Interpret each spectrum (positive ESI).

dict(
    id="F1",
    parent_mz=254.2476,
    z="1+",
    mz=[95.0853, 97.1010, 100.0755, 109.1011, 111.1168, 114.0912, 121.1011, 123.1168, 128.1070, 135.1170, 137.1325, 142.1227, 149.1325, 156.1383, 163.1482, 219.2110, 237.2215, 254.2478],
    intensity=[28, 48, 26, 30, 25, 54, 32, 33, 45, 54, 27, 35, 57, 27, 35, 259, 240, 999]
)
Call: Likely formula C16H31NO ([M+H]+, ion C16H32NO+). Likely class: Fatty Acyls. Estimated probability 0.91. Retention 1820 s.
Peak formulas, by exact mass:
  m/z 254.2478 precursor
  m/z 237.2215 C16H29O+ (NH3 lost)
  m/z 219.2110 C16H27+ (H2O + NH3 lost)
  m/z 156.1383 C9H18NO+ (C7H14 lost)
  m/z 142.1227 C8H16NO+ (C8H16 lost)
  m/z 137.1325 C10H17+ (C6H15NO lost)
  m/z 135.1170 C10H15+ (C6H17NO lost)
  m/z 128.1070 C7H14NO+ (C9H18 lost)
  m/z 123.1168 C9H15+ (C7H17NO lost)
  m/z 121.1011 C9H13+ (C7H19NO lost)
  m/z 114.0912 C6H12NO+ (C10H20 lost)
  m/z 111.1168 C8H15+ (C8H17NO lost)
  m/z 109.1011 C8H13+ (C8H19NO lost)
  m/z 100.0755 C5H10NO+ (C11H22 lost)
  m/z 97.1010 C7H13+ (C9H19NO lost)
  m/z 95.0853 C7H11+ (C9H21NO lost)

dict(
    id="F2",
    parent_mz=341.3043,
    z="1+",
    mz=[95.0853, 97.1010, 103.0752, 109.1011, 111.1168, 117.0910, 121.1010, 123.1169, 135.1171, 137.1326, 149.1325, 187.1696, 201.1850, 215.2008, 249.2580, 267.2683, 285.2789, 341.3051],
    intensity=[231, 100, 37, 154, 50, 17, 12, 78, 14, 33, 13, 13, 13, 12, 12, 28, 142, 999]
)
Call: Ion formula C21H41O3+; adduct and structure open. Estimated probability 1.00. Retention 1822 s.
Peak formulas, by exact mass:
  m/z 341.3051 precursor
  m/z 285.2789 C18H37O2+ (C3H4O lost)
  m/z 267.2683 C18H35O+ (C3H6O2 lost)
  m/z 249.2580 C18H33+ (C3H8O3 lost)
  m/z 215.2008 C13H27O2+ (C8H14O lost)
  m/z 201.1850 C12H25O2+ (C9H16O lost)
  m/z 187.1696 C11H23O2+ (C10H18O lost)
  m/z 149.1325 C11H17+ (C10H24O3 lost)
  m/z 137.1326 C10H17+
  m/z 135.1171 C10H15+
  m/z 123.1169 C9H15+
  m/z 121.1010 C9H13+
  m/z 117.0910 C6H13O2+
  m/z 111.1168 C8H15+
  m/z 109.1011 C8H13+
  m/z 103.0752 C5H11O2+
  m/z 97.1010 C7H13+
  m/z 95.0853 C7H11+

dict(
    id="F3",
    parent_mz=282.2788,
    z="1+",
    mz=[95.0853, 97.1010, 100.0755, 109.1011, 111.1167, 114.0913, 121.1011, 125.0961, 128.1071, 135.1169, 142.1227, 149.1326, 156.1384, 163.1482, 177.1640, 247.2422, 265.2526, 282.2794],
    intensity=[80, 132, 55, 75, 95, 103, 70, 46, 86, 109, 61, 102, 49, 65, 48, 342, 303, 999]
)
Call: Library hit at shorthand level: FA 18:1 amide | C18H35NO | [M+H]+. Double-bond position and branching are not determined. Retention 1850 s.
Peak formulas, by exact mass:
  m/z 282.2794 precursor
  m/z 265.2526 C18H33O+ (NH3 lost)
  m/z 247.2422 C18H31+ (H2O + NH3 lost)
  m/z 156.1384 C9H18NO+ (C9H18 lost)
  m/z 149.1326 C11H17+ (C7H19NO lost)
  m/z 142.1227 C8H16NO+ (C10H20 lost)
  m/z 135.1169 C10H15+ (C8H21NO lost)
  m/z 128.1071 C7H14NO+ (C11H22 lost)
  m/z 125.0961 C8H13O+ (C10H23N lost)
  m/z 121.1011 C9H13+ (C9H23NO lost)
  m/z 114.0913 C6H12NO+ (C12H24 lost)
  m/z 111.1167 C8H15+ (C10H21NO lost)
  m/z 109.1011 C8H13+ (C10H23NO lost)
  m/z 100.0755 C5H10NO+ (C13H26 lost)
  m/z 97.1010 C7H13+ (C11H23NO lost)
  m/z 95.0853 C7H11+ (C11H25NO lost)

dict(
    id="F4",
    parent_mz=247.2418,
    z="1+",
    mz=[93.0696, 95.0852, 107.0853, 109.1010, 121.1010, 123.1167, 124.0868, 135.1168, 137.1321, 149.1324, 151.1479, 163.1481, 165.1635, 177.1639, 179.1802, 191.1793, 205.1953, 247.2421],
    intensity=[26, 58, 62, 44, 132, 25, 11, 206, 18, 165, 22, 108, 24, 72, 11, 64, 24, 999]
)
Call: Ion formula C18H31+; adduct and structure open. Estimated probability 1.00. Retention 1853 s.
Peak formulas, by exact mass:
  m/z 247.2421 precursor
  m/z 205.1953 C15H25+ (C3H6 lost)
  m/z 191.1793 C14H23+ (C4H8 lost)
  m/z 179.1802 C13H23+ (C5H8 lost)
  m/z 177.1639 C13H21+ (C5H10 lost)
  m/z 165.1635 C12H21+ (C6H10 lost)
  m/z 163.1481 C12H19+ (C6H12 lost)
  m/z 151.1479 C11H19+ (C7H12 lost)
  m/z 149.1324 C11H17+ (C7H14 lost)
  m/z 137.1321 C10H17+ (C8H14 lost)
  m/z 135.1168 C10H15+ (C8H16 lost)
  m/z 123.1167 C9H15+ (C9H16 lost)
  m/z 121.1010 C9H13+ (C9H18 lost)
  m/z 109.1010 C8H13+ (C10H18 lost)
  m/z 107.0853 C8H11+ (C10H20 lost)
  m/z 95.0852 C7H11+ (C11H20 lost)
  m/z 93.0696 C7H9+ (C11H22 lost)

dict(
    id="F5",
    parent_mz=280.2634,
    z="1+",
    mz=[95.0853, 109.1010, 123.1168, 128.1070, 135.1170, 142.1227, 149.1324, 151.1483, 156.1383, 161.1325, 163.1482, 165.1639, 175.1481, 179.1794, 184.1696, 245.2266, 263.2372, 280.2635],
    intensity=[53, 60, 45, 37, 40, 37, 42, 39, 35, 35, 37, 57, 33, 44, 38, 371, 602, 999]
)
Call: Ion formula C18H34NO+; adduct and structure open. Estimated probability 1.00. Retention 1865 s.
Peak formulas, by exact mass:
  m/z 280.2635 precursor
  m/z 263.2372 C18H31O+ (NH3 lost)
  m/z 245.2266 C18H29+ (H2O + NH3 lost)
  m/z 184.1696 C11H22NO+ (C7H12 lost)
  m/z 179.1794 C13H23+ (C5H11NO lost)
  m/z 165.1639 C12H21+ (C6H13NO lost)
  m/z 163.1482 C12H19+ (C6H15NO lost)
  m/z 156.1383 C9H18NO+ (C9H16 lost)
  m/z 151.1483 C11H19+ (C7H15NO lost)
  m/z 149.1324 C11H17+ (C7H17NO lost)
  m/z 142.1227 C8H16NO+ (C10H18 lost)
  m/z 135.1170 C10H15+ (C8H19NO lost)
  m/z 128.1070 C7H14NO+ (C11H20 lost)
  m/z 123.1168 C9H15+ (C9H19NO lost)
  m/z 109.1010 C8H13+ (C10H21NO lost)
  m/z 95.0853 C7H11+ (C11H23NO lost)

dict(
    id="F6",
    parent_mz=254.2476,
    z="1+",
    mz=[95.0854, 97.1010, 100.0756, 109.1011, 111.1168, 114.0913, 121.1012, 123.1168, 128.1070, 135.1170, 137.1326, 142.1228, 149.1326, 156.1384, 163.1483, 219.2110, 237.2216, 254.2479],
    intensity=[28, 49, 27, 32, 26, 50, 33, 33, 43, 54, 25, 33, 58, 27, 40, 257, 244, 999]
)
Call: Likely formula C16H31NO ([M+H]+, ion C16H32NO+). Estimated probability 0.91. Retention 1885 s.
Peak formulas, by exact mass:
  m/z 254.2479 precursor
  m/z 237.2216 C16H29O+ (NH3 lost)
  m/z 219.2110 C16H27+ (H2O + NH3 lost)
  m/z 156.1384 C9H18NO+ (C7H14 lost)
  m/z 142.1228 C8H16NO+ (C8H16 lost)
  m/z 137.1326 C10H17+ (C6H15NO lost)
  m/z 135.1170 C10H15+ (C6H17NO lost)
  m/z 128.1070 C7H14NO+ (C9H18 lost)
  m/z 123.1168 C9H15+ (C7H17NO lost)
  m/z 121.1012 C9H13+ (C7H19NO lost)
  m/z 114.0913 C6H12NO+ (C10H20 lost)
  m/z 111.1168 C8H15+ (C8H17NO lost)
  m/z 109.1011 C8H13+ (C8H19NO lost)
  m/z 100.0756 C5H10NO+ (C11H22 lost)
  m/z 97.1010 C7H13+ (C9H19NO lost)
  m/z 95.0854 C7H11+ (C9H21NO lost)

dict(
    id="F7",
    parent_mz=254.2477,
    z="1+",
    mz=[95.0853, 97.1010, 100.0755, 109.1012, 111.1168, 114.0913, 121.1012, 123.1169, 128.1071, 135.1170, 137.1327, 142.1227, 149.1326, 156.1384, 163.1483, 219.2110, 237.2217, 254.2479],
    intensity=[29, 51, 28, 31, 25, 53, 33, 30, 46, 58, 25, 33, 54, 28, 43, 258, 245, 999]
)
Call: Likely formula C16H31NO ([M+H]+, ion C16H32NO+). Likely class: Fatty Acyls. Estimated probability 0.91. Retention 1951 s.
Peak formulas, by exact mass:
  m/z 254.2479 precursor
  m/z 237.2217 C16H29O+ (NH3 lost)
  m/z 219.2110 C16H27+ (H2O + NH3 lost)
  m/z 156.1384 C9H18NO+ (C7H14 lost)
  m/z 142.1227 C8H16NO+ (C8H16 lost)
  m/z 137.1327 C10H17+ (C6H15NO lost)
  m/z 135.1170 C10H15+ (C6H17NO lost)
  m/z 128.1071 C7H14NO+ (C9H18 lost)
  m/z 123.1169 C9H15+ (C7H17NO lost)
  m/z 121.1012 C9H13+ (C7H19NO lost)
  m/z 114.0913 C6H12NO+ (C10H20 lost)
  m/z 111.1168 C8H15+ (C8H17NO lost)
  m/z 109.1012 C8H13+ (C8H19NO lost)
  m/z 100.0755 C5H10NO+ (C11H22 lost)
  m/z 97.1010 C7H13+ (C9H19NO lost)
  m/z 95.0853 C7H11+ (C9H21NO lost)

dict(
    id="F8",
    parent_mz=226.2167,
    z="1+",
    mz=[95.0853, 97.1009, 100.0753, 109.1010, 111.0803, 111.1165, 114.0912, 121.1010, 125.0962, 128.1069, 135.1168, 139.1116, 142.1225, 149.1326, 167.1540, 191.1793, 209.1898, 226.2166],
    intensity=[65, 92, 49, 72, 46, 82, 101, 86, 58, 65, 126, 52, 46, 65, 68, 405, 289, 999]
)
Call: Ion formula C14H28NO+; adduct and structure open. Likely class: Fatty Acyls. Estimated probability 0.92. Retention 1980 s.
Peak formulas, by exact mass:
  m/z 226.2166 precursor
  m/z 209.1898 C14H25O+ (NH3 lost)
  m/z 191.1793 C14H23+ (H2O + NH3 lost)
  m/z 149.1326 C11H17+ (C3H11NO lost)
  m/z 142.1225 C8H16NO+ (C6H12 lost)
  m/z 139.1116 C9H15O+ (C5H13N lost)
  m/z 128.1069 C7H14NO+ (C7H14 lost)
  m/z 125.0962 C8H13O+ (C6H15N lost)
  m/z 121.1010 C9H13+ (C5H15NO lost)
  m/z 114.0912 C6H12NO+ (C8H16 lost)
  m/z 111.1165 C8H15+ (C6H13NO lost)
  m/z 111.0803 C7H11O+ (C7H17N lost)
  m/z 109.1010 C8H13+ (C6H15NO lost)
  m/z 100.0753 C5H10NO+ (C9H18 lost)
  m/z 97.1009 C7H13+ (C7H15NO lost)
  m/z 95.0853 C7H11+ (C7H17NO lost)

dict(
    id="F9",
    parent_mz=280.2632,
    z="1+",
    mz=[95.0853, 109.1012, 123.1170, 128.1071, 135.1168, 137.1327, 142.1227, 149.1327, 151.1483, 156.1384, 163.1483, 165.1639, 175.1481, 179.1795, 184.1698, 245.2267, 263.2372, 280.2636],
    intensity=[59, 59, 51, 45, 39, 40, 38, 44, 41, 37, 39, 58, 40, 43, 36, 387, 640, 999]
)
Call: Ion formula C18H34NO+; adduct and structure open. Likely class: Fatty Acyls. Estimated probability 1.00. Retention 1984 s.
Peak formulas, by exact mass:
  m/z 280.2636 precursor
  m/z 263.2372 C18H31O+ (NH3 lost)
  m/z 245.2267 C18H29+ (H2O + NH3 lost)
  m/z 184.1698 C11H22NO+ (C7H12 lost)
  m/z 179.1795 C13H23+ (C5H11NO lost)
  m/z 165.1639 C12H21+ (C6H13NO lost)
  m/z 163.1483 C12H19+ (C6H15NO lost)
  m/z 156.1384 C9H18NO+ (C9H16 lost)
  m/z 151.1483 C11H19+ (C7H15NO lost)
  m/z 149.1327 C11H17+ (C7H17NO lost)
  m/z 142.1227 C8H16NO+ (C10H18 lost)
  m/z 137.1327 C10H17+ (C8H17NO lost)
  m/z 135.1168 C10H15+ (C8H19NO lost)
  m/z 128.1071 C7H14NO+ (C11H20 lost)
  m/z 123.1170 C9H15+ (C9H19NO lost)
  m/z 109.1012 C8H13+ (C10H21NO lost)
  m/z 95.0853 C7H11+ (C11H23NO lost)

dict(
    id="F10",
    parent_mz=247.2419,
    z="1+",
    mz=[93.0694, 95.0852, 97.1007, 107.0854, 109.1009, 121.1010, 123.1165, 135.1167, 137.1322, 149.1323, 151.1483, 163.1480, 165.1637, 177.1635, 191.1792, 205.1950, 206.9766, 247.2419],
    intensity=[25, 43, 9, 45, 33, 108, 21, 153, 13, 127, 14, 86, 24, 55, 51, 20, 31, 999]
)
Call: Ion formula C18H31+; adduct and structure open. Estimated probability 1.00. Retention 1998 s.
Peak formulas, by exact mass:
  m/z 247.2419 precursor
  m/z 205.1950 C15H25+ (C3H6 lost)
  m/z 191.1792 C14H23+ (C4H8 lost)
  m/z 177.1635 C13H21+ (C5H10 lost)
  m/z 165.1637 C12H21+ (C6H10 lost)
  m/z 163.1480 C12H19+ (C6H12 lost)
  m/z 151.1483 C11H19+ (C7H12 lost)
  m/z 149.1323 C11H17+ (C7H14 lost)
  m/z 137.1322 C10H17+ (C8H14 lost)
  m/z 135.1167 C10H15+ (C8H16 lost)
  m/z 123.1165 C9H15+ (C9H16 lost)
  m/z 121.1010 C9H13+ (C9H18 lost)
  m/z 109.1009 C8H13+ (C10H18 lost)
  m/z 107.0854 C8H11+ (C10H20 lost)
  m/z 97.1007 C7H13+ (C11H18 lost)
  m/z 95.0852 C7H11+ (C11H20 lost)
  m/z 93.0694 C7H9+ (C11H22 lost)

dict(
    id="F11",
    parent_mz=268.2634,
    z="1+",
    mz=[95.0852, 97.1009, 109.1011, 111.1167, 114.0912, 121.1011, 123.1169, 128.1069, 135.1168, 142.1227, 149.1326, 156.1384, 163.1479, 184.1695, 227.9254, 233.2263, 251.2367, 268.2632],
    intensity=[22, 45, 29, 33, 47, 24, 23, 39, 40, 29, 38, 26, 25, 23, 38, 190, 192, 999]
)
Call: Ion formula C17H34NO+; adduct and structure open. Estimated probability 0.98. Retention 2004 s.
Peak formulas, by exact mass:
  m/z 268.2632 precursor
  m/z 251.2367 C17H31O+ (NH3 lost)
  m/z 233.2263 C17H29+ (H2O + NH3 lost)
  m/z 184.1695 C11H22NO+ (C6H12 lost)
  m/z 156.1384 C9H18NO+ (C8H16 lost)
  m/z 142.1227 C8H16NO+ (C9H18 lost)
  m/z 135.1168 C10H15+ (C7H19NO lost)
  m/z 128.1069 C7H14NO+ (C10H20 lost)
  m/z 123.1169 C9H15+ (C8H19NO lost)
  m/z 121.1011 C9H13+ (C8H21NO lost)
  m/z 114.0912 C6H12NO+ (C11H22 lost)
  m/z 111.1167 C8H15+ (C9H19NO lost)
  m/z 109.1011 C8H13+ (C9H21NO lost)
  m/z 97.1009 C7H13+ (C10H21NO lost)
  m/z 95.0852 C7H11+ (C10H23NO lost)

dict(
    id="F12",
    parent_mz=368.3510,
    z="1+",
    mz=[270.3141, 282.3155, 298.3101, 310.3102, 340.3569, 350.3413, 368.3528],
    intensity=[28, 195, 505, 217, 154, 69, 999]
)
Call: Ion formula C23H46NO2+; adduct and structure open. Estimated probability 0.99. Retention 2016 s.
Peak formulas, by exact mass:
  m/z 368.3528 precursor
  m/z 350.3413 C23H44NO+ (H2O lost)
  m/z 340.3569 C22H46NO+ (CO lost)
  m/z 310.3102 C20H40NO+ (C3H6O lost)
  m/z 298.3101 C19H40NO+ (C4H6O lost)
  m/z 282.3155 C19H40N+ (C4H6O2 lost)

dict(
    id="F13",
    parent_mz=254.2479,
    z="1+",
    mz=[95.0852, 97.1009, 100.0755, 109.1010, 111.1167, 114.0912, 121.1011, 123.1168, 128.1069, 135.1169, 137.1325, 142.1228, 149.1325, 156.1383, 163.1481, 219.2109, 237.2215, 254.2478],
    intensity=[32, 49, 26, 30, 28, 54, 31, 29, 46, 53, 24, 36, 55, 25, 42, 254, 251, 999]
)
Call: Likely formula C16H31NO ([M+H]+, ion C16H32NO+). Likely class: Fatty Acyls. Estimated probability 0.91. Retention 2021 s.
Peak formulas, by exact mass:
  m/z 254.2478 precursor
  m/z 237.2215 C16H29O+ (NH3 lost)
  m/z 219.2109 C16H27+ (H2O + NH3 lost)
  m/z 156.1383 C9H18NO+ (C7H14 lost)
  m/z 142.1228 C8H16NO+ (C8H16 lost)
  m/z 137.1325 C10H17+ (C6H15NO lost)
  m/z 135.1169 C10H15+ (C6H17NO lost)
  m/z 128.1069 C7H14NO+ (C9H18 lost)
  m/z 123.1168 C9H15+ (C7H17NO lost)
  m/z 121.1011 C9H13+ (C7H19NO lost)
  m/z 114.0912 C6H12NO+ (C10H20 lost)
  m/z 111.1167 C8H15+ (C8H17NO lost)
  m/z 109.1010 C8H13+ (C8H19NO lost)
  m/z 100.0755 C5H10NO+ (C11H22 lost)
  m/z 97.1009 C7H13+ (C9H19NO lost)
  m/z 95.0852 C7H11+ (C9H21NO lost)

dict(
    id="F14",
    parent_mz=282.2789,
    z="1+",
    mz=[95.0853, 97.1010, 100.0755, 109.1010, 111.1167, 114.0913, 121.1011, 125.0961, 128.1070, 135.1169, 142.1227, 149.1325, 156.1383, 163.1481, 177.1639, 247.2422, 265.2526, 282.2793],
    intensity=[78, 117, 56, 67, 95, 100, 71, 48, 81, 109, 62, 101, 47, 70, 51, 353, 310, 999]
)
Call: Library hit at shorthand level: FA 18:1 amide | C18H35NO | [M+H]+. Double-bond position and branching are not determined. Retention 2044 s.
Peak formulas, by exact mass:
  m/z 282.2793 precursor
  m/z 265.2526 C18H33O+ (NH3 lost)
  m/z 247.2422 C18H31+ (H2O + NH3 lost)
  m/z 156.1383 C9H18NO+ (C9H18 lost)
  m/z 149.1325 C11H17+ (C7H19NO lost)
  m/z 142.1227 C8H16NO+ (C10H20 lost)
  m/z 135.1169 C10H15+ (C8H21NO lost)
  m/z 128.1070 C7H14NO+ (C11H22 lost)
  m/z 125.0961 C8H13O+ (C10H23N lost)
  m/z 121.1011 C9H13+ (C9H23NO lost)
  m/z 114.0913 C6H12NO+ (C12H24 lost)
  m/z 111.1167 C8H15+ (C10H21NO lost)
  m/z 109.1010 C8H13+ (C10H23NO lost)
  m/z 100.0755 C5H10NO+ (C13H26 lost)
  m/z 97.1010 C7H13+ (C11H23NO lost)
  m/z 95.0853 C7H11+ (C11H25NO lost)

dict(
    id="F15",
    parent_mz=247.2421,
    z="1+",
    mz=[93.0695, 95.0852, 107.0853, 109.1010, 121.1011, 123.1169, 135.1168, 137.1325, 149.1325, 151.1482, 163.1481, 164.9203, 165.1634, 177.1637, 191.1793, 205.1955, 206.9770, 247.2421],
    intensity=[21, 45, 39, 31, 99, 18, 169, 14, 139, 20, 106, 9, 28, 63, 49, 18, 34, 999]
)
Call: Ion formula C18H31+; adduct and structure open. Estimated probability 1.00. Retention 2054 s.
Peak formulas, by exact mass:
  m/z 247.2421 precursor
  m/z 205.1955 C15H25+ (C3H6 lost)
  m/z 191.1793 C14H23+ (C4H8 lost)
  m/z 177.1637 C13H21+ (C5H10 lost)
  m/z 165.1634 C12H21+ (C6H10 lost)
  m/z 163.1481 C12H19+ (C6H12 lost)
  m/z 151.1482 C11H19+ (C7H12 lost)
  m/z 149.1325 C11H17+ (C7H14 lost)
  m/z 137.1325 C10H17+ (C8H14 lost)
  m/z 135.1168 C10H15+ (C8H16 lost)
  m/z 123.1169 C9H15+ (C9H16 lost)
  m/z 121.1011 C9H13+ (C9H18 lost)
  m/z 109.1010 C8H13+ (C10H18 lost)
  m/z 107.0853 C8H11+ (C10H20 lost)
  m/z 95.0852 C7H11+ (C11H20 lost)
  m/z 93.0695 C7H9+ (C11H22 lost)

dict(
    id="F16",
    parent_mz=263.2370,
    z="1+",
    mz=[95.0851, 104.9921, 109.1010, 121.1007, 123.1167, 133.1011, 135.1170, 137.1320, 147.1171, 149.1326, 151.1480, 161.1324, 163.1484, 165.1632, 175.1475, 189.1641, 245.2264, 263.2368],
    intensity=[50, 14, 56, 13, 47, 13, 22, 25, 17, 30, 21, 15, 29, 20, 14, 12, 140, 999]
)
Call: Ion formula C18H31O+; adduct and structure open. Likely class: Fatty Acyls. Estimated probability 1.00. Retention 2068 s.
Peak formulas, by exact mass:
  m/z 263.2368 precursor
  m/z 245.2264 C18H29+ (H2O lost)
  m/z 189.1641 C14H21+ (C4H10O lost)
  m/z 175.1475 C13H19+ (C5H12O lost)
  m/z 165.1632 C12H21+ (C6H10O lost)
  m/z 163.1484 C12H19+ (C6H12O lost)
  m/z 161.1324 C12H17+ (C6H14O lost)
  m/z 151.1480 C11H19+ (C7H12O lost)
  m/z 149.1326 C11H17+ (C7H14O lost)
  m/z 147.1171 C11H15+ (C7H16O lost)
  m/z 137.1320 C10H17+ (C8H14O lost)
  m/z 135.1170 C10H15+ (C8H16O lost)
  m/z 133.1011 C10H13+ (C8H18O lost)
  m/z 123.1167 C9H15+ (C9H16O lost)
  m/z 121.1007 C9H13+ (C9H18O lost)
  m/z 109.1010 C8H13+ (C10H18O lost)
  m/z 95.0851 C7H11+ (C11H20O lost)

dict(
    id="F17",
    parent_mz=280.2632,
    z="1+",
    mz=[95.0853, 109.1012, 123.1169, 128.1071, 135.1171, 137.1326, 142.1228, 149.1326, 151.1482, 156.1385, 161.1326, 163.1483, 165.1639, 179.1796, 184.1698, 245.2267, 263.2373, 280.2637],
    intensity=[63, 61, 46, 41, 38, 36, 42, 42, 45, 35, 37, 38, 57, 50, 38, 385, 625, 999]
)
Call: Ion formula C18H34NO+; adduct and structure open. Estimated probability 1.00. Retention 2071 s.
Peak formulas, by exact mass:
  m/z 280.2637 precursor
  m/z 263.2373 C18H31O+ (NH3 lost)
  m/z 245.2267 C18H29+ (H2O + NH3 lost)
  m/z 184.1698 C11H22NO+ (C7H12 lost)
  m/z 179.1796 C13H23+ (C5H11NO lost)
  m/z 165.1639 C12H21+ (C6H13NO lost)
  m/z 163.1483 C12H19+ (C6H15NO lost)
  m/z 156.1385 C9H18NO+ (C9H16 lost)
  m/z 151.1482 C11H19+ (C7H15NO lost)
  m/z 149.1326 C11H17+ (C7H17NO lost)
  m/z 142.1228 C8H16NO+ (C10H18 lost)
  m/z 137.1326 C10H17+ (C8H17NO lost)
  m/z 135.1171 C10H15+ (C8H19NO lost)
  m/z 128.1071 C7H14NO+ (C11H20 lost)
  m/z 123.1169 C9H15+ (C9H19NO lost)
  m/z 109.1012 C8H13+ (C10H21NO lost)
  m/z 95.0853 C7H11+ (C11H23NO lost)

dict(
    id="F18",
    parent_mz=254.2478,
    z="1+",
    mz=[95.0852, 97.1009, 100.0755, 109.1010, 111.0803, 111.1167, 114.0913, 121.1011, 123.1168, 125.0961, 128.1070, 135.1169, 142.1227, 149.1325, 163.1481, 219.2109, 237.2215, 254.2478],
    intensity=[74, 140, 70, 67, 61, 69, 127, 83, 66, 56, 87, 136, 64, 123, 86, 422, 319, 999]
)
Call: Likely formula C16H31NO ([M+H]+, ion C16H32NO+). Likely class: Fatty Acyls. Estimated probability 0.91. Retention 2082 s.
Peak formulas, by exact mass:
  m/z 254.2478 precursor
  m/z 237.2215 C16H29O+ (NH3 lost)
  m/z 219.2109 C16H27+ (H2O + NH3 lost)
  m/z 142.1227 C8H16NO+ (C8H16 lost)
  m/z 135.1169 C10H15+ (C6H17NO lost)
  m/z 128.1070 C7H14NO+ (C9H18 lost)
  m/z 125.0961 C8H13O+ (C8H19N lost)
  m/z 123.1168 C9H15+ (C7H17NO lost)
  m/z 121.1011 C9H13+ (C7H19NO lost)
  m/z 114.0913 C6H12NO+ (C10H20 lost)
  m/z 111.1167 C8H15+ (C8H17NO lost)
  m/z 111.0803 C7H11O+ (C9H21N lost)
  m/z 109.1010 C8H13+ (C8H19NO lost)
  m/z 100.0755 C5H10NO+ (C11H22 lost)
  m/z 97.1009 C7H13+ (C9H19NO lost)
  m/z 95.0852 C7H11+ (C9H21NO lost)

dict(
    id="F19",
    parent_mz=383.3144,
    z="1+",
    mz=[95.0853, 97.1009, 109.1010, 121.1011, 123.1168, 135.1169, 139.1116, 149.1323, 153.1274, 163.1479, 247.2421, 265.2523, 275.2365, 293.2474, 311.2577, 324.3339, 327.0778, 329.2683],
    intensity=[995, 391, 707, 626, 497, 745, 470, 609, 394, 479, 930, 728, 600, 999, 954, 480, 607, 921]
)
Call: Ion formula C23H43O4+; adduct and structure open. Estimated probability 0.98. Retention 2091 s.
Peak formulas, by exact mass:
  m/z 329.2683 C19H37O4+ (C4H6 lost)
  m/z 311.2577 C19H35O3+ (C4H8O lost)
  m/z 293.2474 C19H33O2+ (C4H10O2 lost)
  m/z 265.2523 C18H33O+ (C5H10O3 lost)
  m/z 247.2421 C18H31+ (C5H12O4 lost)
  m/z 163.1479 C12H19+
  m/z 153.1274 C10H17O+
  m/z 149.1323 C11H17+
  m/z 139.1116 C9H15O+
  m/z 135.1169 C10H15+
  m/z 123.1168 C9H15+
  m/z 121.1011 C9H13+
  m/z 109.1010 C8H13+
  m/z 97.1009 C7H13+
  m/z 95.0853 C7H11+

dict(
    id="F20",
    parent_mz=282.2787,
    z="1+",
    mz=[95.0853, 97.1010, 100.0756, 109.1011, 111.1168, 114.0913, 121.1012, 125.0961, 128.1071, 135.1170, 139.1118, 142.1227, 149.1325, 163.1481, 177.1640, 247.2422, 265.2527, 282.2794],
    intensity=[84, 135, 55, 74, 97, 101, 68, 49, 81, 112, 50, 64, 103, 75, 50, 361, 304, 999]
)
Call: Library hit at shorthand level: FA 18:1 amide | C18H35NO | [M+H]+. The chain is known only by its carbons and double bonds. Retention 2120 s.
Peak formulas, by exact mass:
  m/z 282.2794 precursor
  m/z 265.2527 C18H33O+ (NH3 lost)
  m/z 247.2422 C18H31+ (H2O + NH3 lost)
  m/z 149.1325 C11H17+ (C7H19NO lost)
  m/z 142.1227 C8H16NO+ (C10H20 lost)
  m/z 139.1118 C9H15O+ (C9H21N lost)
  m/z 135.1170 C10H15+ (C8H21NO lost)
  m/z 128.1071 C7H14NO+ (C11H22 lost)
  m/z 125.0961 C8H13O+ (C10H23N lost)
  m/z 121.1012 C9H13+ (C9H23NO lost)
  m/z 114.0913 C6H12NO+ (C12H24 lost)
  m/z 111.1168 C8H15+ (C10H21NO lost)
  m/z 109.1011 C8H13+ (C10H23NO lost)
  m/z 100.0756 C5H10NO+ (C13H26 lost)
  m/z 97.1010 C7H13+ (C11H23NO lost)
  m/z 95.0853 C7H11+ (C11H25NO lost)

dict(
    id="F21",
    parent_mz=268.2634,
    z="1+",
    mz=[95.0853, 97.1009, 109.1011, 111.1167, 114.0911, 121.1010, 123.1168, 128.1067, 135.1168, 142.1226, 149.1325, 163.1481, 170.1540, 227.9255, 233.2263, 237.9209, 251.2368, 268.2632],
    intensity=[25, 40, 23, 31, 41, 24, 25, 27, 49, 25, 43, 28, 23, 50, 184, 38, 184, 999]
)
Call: Ion formula C17H34NO+; adduct and structure open. Estimated probability 0.96. Retention 2133 s.
Peak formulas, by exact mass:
  m/z 268.2632 precursor
  m/z 251.2368 C17H31O+ (NH3 lost)
  m/z 233.2263 C17H29+ (H2O + NH3 lost)
  m/z 170.1540 C10H20NO+ (C7H14 lost)
  m/z 142.1226 C8H16NO+ (C9H18 lost)
  m/z 135.1168 C10H15+ (C7H19NO lost)
  m/z 128.1067 C7H14NO+ (C10H20 lost)
  m/z 123.1168 C9H15+ (C8H19NO lost)
  m/z 121.1010 C9H13+ (C8H21NO lost)
  m/z 114.0911 C6H12NO+ (C11H22 lost)
  m/z 111.1167 C8H15+ (C9H19NO lost)
  m/z 109.1011 C8H13+ (C9H21NO lost)
  m/z 97.1009 C7H13+ (C10H21NO lost)
  m/z 95.0853 C7H11+ (C10H23NO lost)

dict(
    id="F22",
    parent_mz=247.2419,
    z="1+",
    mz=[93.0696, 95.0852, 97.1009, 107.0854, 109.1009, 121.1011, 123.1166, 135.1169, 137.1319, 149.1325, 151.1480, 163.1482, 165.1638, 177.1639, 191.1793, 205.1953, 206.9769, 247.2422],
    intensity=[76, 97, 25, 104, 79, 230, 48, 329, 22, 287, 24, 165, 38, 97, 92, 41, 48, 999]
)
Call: Ion formula C18H31+; adduct and structure open. Estimated probability 1.00. Retention 2135 s.
Peak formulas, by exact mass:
  m/z 247.2422 precursor
  m/z 205.1953 C15H25+ (C3H6 lost)
  m/z 191.1793 C14H23+ (C4H8 lost)
  m/z 177.1639 C13H21+ (C5H10 lost)
  m/z 165.1638 C12H21+ (C6H10 lost)
  m/z 163.1482 C12H19+ (C6H12 lost)
  m/z 151.1480 C11H19+ (C7H12 lost)
  m/z 149.1325 C11H17+ (C7H14 lost)
  m/z 137.1319 C10H17+ (C8H14 lost)
  m/z 135.1169 C10H15+ (C8H16 lost)
  m/z 123.1166 C9H15+ (C9H16 lost)
  m/z 121.1011 C9H13+ (C9H18 lost)
  m/z 109.1009 C8H13+ (C10H18 lost)
  m/z 107.0854 C8H11+ (C10H20 lost)
  m/z 97.1009 C7H13+ (C11H18 lost)
  m/z 95.0852 C7H11+ (C11H20 lost)
  m/z 93.0696 C7H9+ (C11H22 lost)

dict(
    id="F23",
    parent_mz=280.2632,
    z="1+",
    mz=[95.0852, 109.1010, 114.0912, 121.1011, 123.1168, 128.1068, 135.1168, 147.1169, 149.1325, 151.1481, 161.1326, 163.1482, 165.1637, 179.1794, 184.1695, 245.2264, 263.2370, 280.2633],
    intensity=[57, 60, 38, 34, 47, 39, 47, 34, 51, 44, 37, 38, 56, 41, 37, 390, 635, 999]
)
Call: Ion formula C18H34NO+; adduct and structure open. Likely class: Fatty Acyls. Estimated probability 1.00. Retention 2138 s.
Peak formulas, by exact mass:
  m/z 280.2633 precursor
  m/z 263.2370 C18H31O+ (NH3 lost)
  m/z 245.2264 C18H29+ (H2O + NH3 lost)
  m/z 184.1695 C11H22NO+ (C7H12 lost)
  m/z 179.1794 C13H23+ (C5H11NO lost)
  m/z 165.1637 C12H21+ (C6H13NO lost)
  m/z 163.1482 C12H19+ (C6H15NO lost)
  m/z 151.1481 C11H19+ (C7H15NO lost)
  m/z 149.1325 C11H17+ (C7H17NO lost)
  m/z 147.1169 C11H15+ (C7H19NO lost)
  m/z 135.1168 C10H15+ (C8H19NO lost)
  m/z 128.1068 C7H14NO+ (C11H20 lost)
  m/z 123.1168 C9H15+ (C9H19NO lost)
  m/z 121.1011 C9H13+ (C9H21NO lost)
  m/z 114.0912 C6H12NO+ (C12H22 lost)
  m/z 109.1010 C8H13+ (C10H21NO lost)
  m/z 95.0852 C7H11+ (C11H23NO lost)

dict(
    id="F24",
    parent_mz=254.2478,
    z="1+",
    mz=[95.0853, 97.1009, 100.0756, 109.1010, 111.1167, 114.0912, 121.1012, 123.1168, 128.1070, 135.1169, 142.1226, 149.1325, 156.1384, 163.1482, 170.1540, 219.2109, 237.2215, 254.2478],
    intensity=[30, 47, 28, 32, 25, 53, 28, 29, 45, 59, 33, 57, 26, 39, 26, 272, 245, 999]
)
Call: Likely formula C16H31NO ([M+H]+, ion C16H32NO+). Estimated probability 0.91. Retention 2149 s.
Peak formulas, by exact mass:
  m/z 254.2478 precursor
  m/z 237.2215 C16H29O+ (NH3 lost)
  m/z 219.2109 C16H27+ (H2O + NH3 lost)
  m/z 170.1540 C10H20NO+ (C6H12 lost)
  m/z 156.1384 C9H18NO+ (C7H14 lost)
  m/z 142.1226 C8H16NO+ (C8H16 lost)
  m/z 135.1169 C10H15+ (C6H17NO lost)
  m/z 128.1070 C7H14NO+ (C9H18 lost)
  m/z 123.1168 C9H15+ (C7H17NO lost)
  m/z 121.1012 C9H13+ (C7H19NO lost)
  m/z 114.0912 C6H12NO+ (C10H20 lost)
  m/z 111.1167 C8H15+ (C8H17NO lost)
  m/z 109.1010 C8H13+ (C8H19NO lost)
  m/z 100.0756 C5H10NO+ (C11H22 lost)
  m/z 97.1009 C7H13+ (C9H19NO lost)
  m/z 95.0853 C7H11+ (C9H21NO lost)

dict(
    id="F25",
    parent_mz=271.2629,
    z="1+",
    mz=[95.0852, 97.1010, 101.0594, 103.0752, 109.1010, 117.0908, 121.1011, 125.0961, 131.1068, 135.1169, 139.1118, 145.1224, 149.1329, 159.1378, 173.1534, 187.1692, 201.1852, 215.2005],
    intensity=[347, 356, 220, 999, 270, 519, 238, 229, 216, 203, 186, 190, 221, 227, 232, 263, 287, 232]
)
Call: Likely formula C17H34O2 ([M+H]+, ion C17H35O2+). Likely class: Fatty Acyls. Estimated probability 1.00. Retention 2158 s.
Peak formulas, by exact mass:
  m/z 215.2005 C13H27O2+ (C4H8 lost)
  m/z 201.1852 C12H25O2+ (C5H10 lost)
  m/z 187.1692 C11H23O2+ (C6H12 lost)
  m/z 173.1534 C10H21O2+ (C7H14 lost)
  m/z 159.1378 C9H19O2+ (C8H16 lost)
  m/z 149.1329 C11H17+ (C6H18O2 lost)
  m/z 145.1224 C8H17O2+ (C9H18 lost)
  m/z 139.1118 C9H15O+ (C8H20O lost)
  m/z 135.1169 C10H15+ (C7H20O2 lost)
  m/z 131.1068 C7H15O2+ (C10H20 lost)
  m/z 125.0961 C8H13O+ (C9H22O lost)
  m/z 121.1011 C9H13+ (C8H22O2 lost)
  m/z 117.0908 C6H13O2+ (C11H22 lost)
  m/z 109.1010 C8H13+ (C9H22O2 lost)
  m/z 103.0752 C5H11O2+ (C12H24 lost)
  m/z 101.0594 C5H9O2+ (C12H26 lost)
  m/z 97.1010 C7H13+ (C10H22O2 lost)
  m/z 95.0852 C7H11+ (C10H24O2 lost)
Chance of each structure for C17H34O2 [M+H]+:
  Methyl hexadecanoate, CCCCCCCCCCCCCCCC(=O)OC, p=0.20
  FA 17:0, CCCCCCCCCCCCCCCCC(=O)O, p=0.04
  not listed, p=0.76

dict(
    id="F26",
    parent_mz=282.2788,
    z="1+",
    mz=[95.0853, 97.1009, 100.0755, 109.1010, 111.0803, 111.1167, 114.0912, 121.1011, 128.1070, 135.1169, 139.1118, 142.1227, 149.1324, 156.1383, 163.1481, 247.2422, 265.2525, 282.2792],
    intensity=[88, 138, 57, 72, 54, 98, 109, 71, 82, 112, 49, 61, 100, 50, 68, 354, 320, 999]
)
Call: Lipid FA 18:1 amide (C18H35NO, [M+H]+), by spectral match. Retention 2182 s.
Peak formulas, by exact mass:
  m/z 282.2792 precursor
  m/z 265.2525 C18H33O+ (NH3 lost)
  m/z 247.2422 C18H31+ (H2O + NH3 lost)
  m/z 156.1383 C9H18NO+ (C9H18 lost)
  m/z 149.1324 C11H17+ (C7H19NO lost)
  m/z 142.1227 C8H16NO+ (C10H20 lost)
  m/z 139.1118 C9H15O+ (C9H21N lost)
  m/z 135.1169 C10H15+ (C8H21NO lost)
  m/z 128.1070 C7H14NO+ (C11H22 lost)
  m/z 121.1011 C9H13+ (C9H23NO lost)
  m/z 114.0912 C6H12NO+ (C12H24 lost)
  m/z 111.1167 C8H15+ (C10H21NO lost)
  m/z 111.0803 C7H11O+ (C11H25N lost)
  m/z 109.1010 C8H13+ (C10H23NO lost)
  m/z 100.0755 C5H10NO+ (C13H26 lost)
  m/z 97.1009 C7H13+ (C11H23NO lost)
  m/z 95.0853 C7H11+ (C11H25NO lost)

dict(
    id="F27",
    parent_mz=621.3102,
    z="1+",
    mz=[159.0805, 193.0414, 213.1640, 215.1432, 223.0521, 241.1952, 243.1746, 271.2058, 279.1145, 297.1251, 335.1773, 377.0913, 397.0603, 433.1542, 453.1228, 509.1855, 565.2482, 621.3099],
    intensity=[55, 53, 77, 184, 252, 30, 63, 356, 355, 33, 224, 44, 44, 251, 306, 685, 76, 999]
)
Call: Likely formula C33H50O7P2 ([M+H]+, ion C33H51O7P2+). Likely class: Benzene and substituted derivatives. Estimated probability 0.96. Retention 2184 s.
Peak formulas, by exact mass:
  m/z 621.3099 precursor
  m/z 565.2482 C29H43O7P2+ (C4H8 lost)
  m/z 509.1855 C25H35O7P2+ (C8H16 lost)
  m/z 453.1228 C21H27O7P2+ (C12H24 lost)
  m/z 433.1542 C19H31O7P2+ (C14H20 lost)
  m/z 397.0603 C17H19O7P2+
  m/z 377.0913 C15H23O7P2+
  m/z 335.1773 C19H28O3P+
  m/z 297.1251 C15H22O4P+
  m/z 279.1145 C15H20O3P+
  m/z 271.2058 C19H27O+
  m/z 243.1746 C17H23O+
  m/z 241.1952 C18H25+
  m/z 223.0521 C11H12O3P+
  m/z 215.1432 C15H19O+
  m/z 213.1640 C16H21+
  m/z 159.0805 C11H11O+
Chance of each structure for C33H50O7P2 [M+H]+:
  CC(C)(C)c1ccc(OP2OCC3(CO2)COP(=O)(Oc2ccc(C(C)(C)C)cc2C(C)(C)C)OC3)c(C(C)(C)C)c1, p=0.30
  CC(C)(C)c1ccc(OP2(=O)OCC3(CO2)COP(=O)(c2ccc(C(C)(C)C)cc2C(C)(C)C)OC3)c(C(C)(C)C)c1 (in silico), p=0.04
  not listed, p=0.66

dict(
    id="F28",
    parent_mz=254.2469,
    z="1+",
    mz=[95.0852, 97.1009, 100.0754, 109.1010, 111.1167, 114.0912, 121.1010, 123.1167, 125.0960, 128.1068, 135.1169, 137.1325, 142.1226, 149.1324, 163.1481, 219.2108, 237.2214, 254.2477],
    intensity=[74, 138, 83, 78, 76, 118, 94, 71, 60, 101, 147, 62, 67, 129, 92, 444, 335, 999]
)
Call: Likely formula C16H31NO ([M+H]+, ion C16H32NO+). Likely class: Fatty Acyls. Estimated probability 0.91. Retention 2226 s.
Peak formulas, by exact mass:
  m/z 254.2477 precursor
  m/z 237.2214 C16H29O+ (NH3 lost)
  m/z 219.2108 C16H27+ (H2O + NH3 lost)
  m/z 142.1226 C8H16NO+ (C8H16 lost)
  m/z 137.1325 C10H17+ (C6H15NO lost)
  m/z 135.1169 C10H15+ (C6H17NO lost)
  m/z 128.1068 C7H14NO+ (C9H18 lost)
  m/z 125.0960 C8H13O+ (C8H19N lost)
  m/z 123.1167 C9H15+ (C7H17NO lost)
  m/z 121.1010 C9H13+ (C7H19NO lost)
  m/z 114.0912 C6H12NO+ (C10H20 lost)
  m/z 111.1167 C8H15+ (C8H17NO lost)
  m/z 109.1010 C8H13+ (C8H19NO lost)
  m/z 100.0754 C5H10NO+ (C11H22 lost)
  m/z 97.1009 C7H13+ (C9H19NO lost)
  m/z 95.0852 C7H11+ (C9H21NO lost)

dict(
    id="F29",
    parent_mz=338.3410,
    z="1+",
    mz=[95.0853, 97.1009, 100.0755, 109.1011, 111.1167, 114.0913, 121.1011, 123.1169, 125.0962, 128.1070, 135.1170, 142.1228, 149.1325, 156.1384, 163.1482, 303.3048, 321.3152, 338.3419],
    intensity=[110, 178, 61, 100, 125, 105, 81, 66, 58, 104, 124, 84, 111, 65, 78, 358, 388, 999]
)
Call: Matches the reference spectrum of FA 22:1 amide: C22H43NO, ion [M+H]+. The chain is known only by its carbons and double bonds. Belongs to fatty acid amide. Retention 2232 s.
Peak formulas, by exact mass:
  m/z 338.3419 precursor
  m/z 321.3152 C22H41O+ (NH3 lost)
  m/z 303.3048 C22H39+ (H2O + NH3 lost)
  m/z 163.1482 C12H19+ (C10H25NO lost)
  m/z 156.1384 C9H18NO+ (C13H26 lost)
  m/z 149.1325 C11H17+ (C11H27NO lost)
  m/z 142.1228 C8H16NO+ (C14H28 lost)
  m/z 135.1170 C10H15+
  m/z 128.1070 C7H14NO+
  m/z 123.1169 C9H15+
  m/z 121.1011 C9H13+
  m/z 114.0913 C6H12NO+
  m/z 111.1167 C8H15+
  m/z 109.1011 C8H13+
  m/z 97.1009 C7H13+

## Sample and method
Organism or sample type: Homo sapiens
Acquired on: LTQ Orbitrap Velos
Run details: material: Calu-3 2B4 cells; method: lipidomics, positive mode; treatment: MERS-CoV delta16 mutant infection; time: 12 hours
Title: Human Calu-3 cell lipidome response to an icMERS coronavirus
